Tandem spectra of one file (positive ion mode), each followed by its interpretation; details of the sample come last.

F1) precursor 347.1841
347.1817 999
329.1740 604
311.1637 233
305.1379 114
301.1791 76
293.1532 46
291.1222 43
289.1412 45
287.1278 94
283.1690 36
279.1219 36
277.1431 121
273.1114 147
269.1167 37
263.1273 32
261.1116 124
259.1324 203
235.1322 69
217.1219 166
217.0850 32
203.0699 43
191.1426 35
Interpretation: Composition C20H27O5+; not identified further. Estimated probability 0.99. RT 2.8 min.
Peak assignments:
191.1426 C13H19O+
203.0699 C12H11O3+
217.0850 C13H13O3+
217.1219 C14H17O2+
235.1322 C14H19O3+
259.1324 C16H19O3+ (C4H8O2 lost)
261.1116 C15H17O4+ (C5H10O lost)
263.1273 C15H19O4+ (C5H8O lost)
269.1167 C17H17O3+ (C3H10O2 lost)
273.1114 C16H17O4+ (C4H10O lost)
277.1431 C16H21O4+ (C4H6O lost)
279.1219 C15H19O5+ (C5H8 lost)
283.1690 C19H23O2+ (CH2O2 + H2O lost)
287.1278 C17H19O4+ (C3H8O lost)
289.1412 C17H21O4+ (C3H6O lost)
291.1222 C16H19O5+ (C4H8 lost)
293.1532 C20H21O2+ (3 H2O lost)
301.1791 C19H25O3+ (CH2O2 lost)
305.1379 C17H21O5+ (C3H6 lost)
311.1637 C20H23O3+ (2 H2O lost)
329.1740 C20H25O4+ (H2O lost)
347.1817 C20H27O5+ (precursor)

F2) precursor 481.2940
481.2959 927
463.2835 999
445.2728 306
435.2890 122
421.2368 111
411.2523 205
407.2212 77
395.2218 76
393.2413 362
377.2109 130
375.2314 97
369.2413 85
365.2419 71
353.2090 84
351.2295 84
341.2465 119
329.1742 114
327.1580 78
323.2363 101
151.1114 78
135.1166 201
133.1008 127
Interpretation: Formula only (level 4): ion C30H41O5+; adduct uncertain. RT 3.1 min.
Peak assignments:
133.1008 C10H13+
135.1166 C10H15+
151.1114 C10H15O+
323.2363 C23H31O+
327.1580 C20H23O4+
329.1742 C20H25O4+
341.2465 C23H33O2+
351.2295 C24H31O2+
353.2090 C23H29O3+
369.2413 C24H33O3+
375.2314 C26H31O2+
377.2109 C25H29O3+
393.2413 C26H33O3+ (C4H8O2 lost)
395.2218 C25H31O4+ (C5H10O lost)
407.2212 C26H31O4+ (C4H10O lost)
411.2523 C26H35O4+ (C4H6O lost)
421.2368 C27H33O4+ (C3H8O lost)
435.2890 C29H39O3+ (CH2O2 lost)
445.2728 C30H37O3+ (2 H2O lost)
463.2835 C30H39O4+ (H2O lost)
481.2959 C30H41O5+ (precursor)

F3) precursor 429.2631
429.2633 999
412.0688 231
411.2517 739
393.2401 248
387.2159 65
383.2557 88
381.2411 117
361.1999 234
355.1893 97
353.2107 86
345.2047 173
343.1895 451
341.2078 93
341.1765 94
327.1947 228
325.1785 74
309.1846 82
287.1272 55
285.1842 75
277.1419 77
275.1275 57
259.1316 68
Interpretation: Composition C26H37O5+; not identified further. Estimated probability 0.97. RT 3.2 min.
Peak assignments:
259.1316 C16H19O3+
275.1275 C16H19O4+
277.1419 C16H21O4+
285.1842 C19H25O2+
287.1272 C17H19O4+
309.1846 C21H25O2+
325.1785 C21H25O3+
327.1947 C21H27O3+
343.1895 C21H27O4+ (C5H10O lost)
345.2047 C21H29O4+ (C5H8O lost)
353.2107 C23H29O3+ (C3H8O2 lost)
355.1893 C22H27O4+ (C4H10O lost)
361.1999 C21H29O5+ (C5H8 lost)
381.2411 C25H33O3+ (CH4O2 lost)
383.2557 C25H35O3+ (CH2O2 lost)
387.2159 C23H31O5+ (C3H6 lost)
393.2401 C26H33O3+ (2 H2O lost)
411.2517 C26H35O4+ (H2O lost)
429.2633 C26H37O5+ (precursor)

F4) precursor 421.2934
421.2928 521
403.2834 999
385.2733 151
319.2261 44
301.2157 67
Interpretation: Composition C25H41O5+; not identified further. Estimated probability 0.97. RT 3.9 min.
Peak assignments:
301.2157 C20H29O2+
319.2261 C20H31O3+
385.2733 C25H37O3+ (2 H2O lost)
403.2834 C25H39O4+ (H2O lost)
421.2928 C25H41O5+ (precursor)

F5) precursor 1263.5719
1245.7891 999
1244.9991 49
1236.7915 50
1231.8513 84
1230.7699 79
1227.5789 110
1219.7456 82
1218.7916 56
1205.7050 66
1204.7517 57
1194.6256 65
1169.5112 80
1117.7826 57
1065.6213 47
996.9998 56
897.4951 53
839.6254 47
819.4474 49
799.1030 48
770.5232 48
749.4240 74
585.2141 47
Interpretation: No annotation. RT 4.7 min.

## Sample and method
Source given for the study: soil microbial community
Acquired on: LTQ Orbitrap Velos Pro
Sample metadata: material: arid grassland soil; method: LC-MS/MS positive mode, reversed-phase lipidomics; time: 30 min after wet-up; treatment: rewetting with water to 19% gravimetric water
Study: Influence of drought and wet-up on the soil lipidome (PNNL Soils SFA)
